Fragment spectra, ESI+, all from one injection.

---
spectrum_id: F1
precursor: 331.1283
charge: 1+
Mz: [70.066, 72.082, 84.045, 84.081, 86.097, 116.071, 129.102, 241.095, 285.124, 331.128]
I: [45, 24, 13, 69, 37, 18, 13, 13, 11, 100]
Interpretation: Ion C17H19N2O5+; neutral C17H18N2O5, RDBE 10; structure open. Retention 2.2 min.
Peak formulas, by exact mass: 70.066 C4H8N+; 72.082 C4H10N+; 84.045 C4H6NO+; 84.081 C5H10N+; 86.097 C5H12N+; 116.071 C5H10NO2+; 129.102 C6H13N2O+; 241.095 C11H15NO5+•; 285.124 C16H17N2O3+ loss of CH2O2; 331.128 C17H19N2O5+ (precursor)

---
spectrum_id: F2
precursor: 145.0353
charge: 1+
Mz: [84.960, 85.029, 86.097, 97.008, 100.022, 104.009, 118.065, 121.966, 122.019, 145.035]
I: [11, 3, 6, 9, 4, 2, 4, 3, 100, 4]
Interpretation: Not annotated. Retention 2.0 min.

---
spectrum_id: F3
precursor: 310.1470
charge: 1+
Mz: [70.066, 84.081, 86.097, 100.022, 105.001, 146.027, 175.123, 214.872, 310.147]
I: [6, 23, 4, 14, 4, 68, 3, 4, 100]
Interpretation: Level 4: C16H23NO3S | [M+H]+. Retention 1.9 min.
Peak formulas, by exact mass: 70.066 C4H8N+; 84.081 C5H10N+; 86.097 C5H12N+; 100.022 C4H6NS+; 105.001 C3H5O2S+; 146.027 C5H8NO2S+; 310.147 C16H24NO3S+ (precursor)

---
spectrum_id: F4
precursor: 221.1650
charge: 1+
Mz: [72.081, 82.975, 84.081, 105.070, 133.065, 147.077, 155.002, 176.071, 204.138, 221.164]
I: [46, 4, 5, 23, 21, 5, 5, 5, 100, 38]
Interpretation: Likely formula C13H20N2O ([M+H]+, ion C13H21N2O+). (p = 1.00). Retention 1.9 min.
Peak formulas, by exact mass: 72.081 C4H10N+; 84.081 C5H10N+; 105.070 C8H9+; 133.065 C9H9O+ loss of C4H12N2; 204.138 C13H18NO+ loss of NH3; 221.164 C13H21N2O+ (precursor)

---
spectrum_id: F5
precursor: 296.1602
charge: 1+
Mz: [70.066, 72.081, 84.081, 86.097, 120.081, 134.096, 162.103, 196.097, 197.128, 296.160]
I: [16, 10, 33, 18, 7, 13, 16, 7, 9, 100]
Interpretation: Composition C14H22N3O4+; not identified further. (p = 0.93). Retention 2.3 min.
Chance of each structure for C14H18N2O4 [M+NH4]+: tyrosyl-proline, NC(Cc1ccc(O)cc1)C(=O)N1CCCC1C(=O)O, p=15%; prolyltyrosine, O=C(O)C(Cc1ccc(O)cc1)NC(=O)C1CCCN1, p=5%; other, p=80%
Peak formulas, by exact mass: 70.066 C4H8N+; 72.081 C4H10N+; 84.081 C5H10N+; 86.097 C5H12N+; 120.081 C8H10N+; 134.096 C9H12N+; 162.103 C9H12N3+; 196.097 C10H14NO3+; 197.128 C10H17N2O2+ loss of C4H5NO2; 296.160 C14H22N3O4+ (precursor)

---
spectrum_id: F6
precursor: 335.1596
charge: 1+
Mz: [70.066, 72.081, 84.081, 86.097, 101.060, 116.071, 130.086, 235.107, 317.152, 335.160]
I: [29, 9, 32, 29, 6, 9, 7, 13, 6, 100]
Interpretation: Best ion formula, uncertain: C17H23N2O5+. Likely class: Carboxylic acids and derivatives. (p = 0.80). Retention 2.2 min.
Peak formulas, by exact mass: 70.066 C4H8N+; 72.081 C4H10N+; 84.081 C5H10N+; 86.097 C5H12N+; 101.060 C5H9O2+; 116.071 C5H10NO2+; 130.086 C6H12NO2+; 235.107 C12H15N2O3+; 335.160 C17H23N2O5+ (precursor)

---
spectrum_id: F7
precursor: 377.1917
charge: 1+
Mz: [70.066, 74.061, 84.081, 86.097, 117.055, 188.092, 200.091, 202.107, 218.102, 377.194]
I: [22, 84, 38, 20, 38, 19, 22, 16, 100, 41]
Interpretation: Likely formula C16H28N2O8 ([M+H]+, ion C16H29N2O8+). (p = 0.79). Retention 2.0 min.
Peak formulas, by exact mass: 70.066 C4H8N+; 74.061 C3H8NO+; 84.081 C5H10N+; 86.097 C5H12N+; 117.055 C5H9O3+; 188.092 C8H14NO4+; 200.091 C9H14NO4+; 202.107 C9H16NO4+; 218.102 C9H16NO5+; 377.194 C16H29N2O8+ (precursor)

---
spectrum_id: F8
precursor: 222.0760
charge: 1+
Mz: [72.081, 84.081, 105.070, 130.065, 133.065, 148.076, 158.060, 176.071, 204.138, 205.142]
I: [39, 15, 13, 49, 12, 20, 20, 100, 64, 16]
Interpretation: Likely formula C11H11NO4 ([M+H]+, ion C11H12NO4+). (p = 0.94). Retention 2.0 min.
Chance of each structure for C11H11NO4 [M+H]+: 2-(oxaldehydoylamino)-3-phenylpropanoic acid, O=CC(=O)NC(Cc1ccccc1)C(=O)O, p=26%; 2-[(2-oxo-3-phenylpropanoyl)amino]acetic acid, O=C(O)CNC(=O)C(=O)Cc1ccccc1 (in silico), p=3%; other, p=71%
Peak formulas, by exact mass: 105.070 C8H9+; 130.065 C9H8N+ loss of C2H4O4; 133.065 C9H9O+ loss of C2H3NO3; 148.076 C9H10NO+ loss of C2H2O3; 158.060 C10H8NO+ loss of CH2O2 + H2O; 176.071 C10H10NO2+ loss of CH2O2

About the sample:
Sample origin: Rattus norvegicus
Instrument: Q Exactive
Sample metadata: strain: Sprague Dawley; treatment: control diet; time: time point 1; material: feces; latitude and longitude as deposited: 42.06 N, 87.67 W; method: C18 reverse phase, positive mode, Q Exactive; extract: methanol-water methanol-water (1:1)
Title: ONR Primary - Stool and Plasma
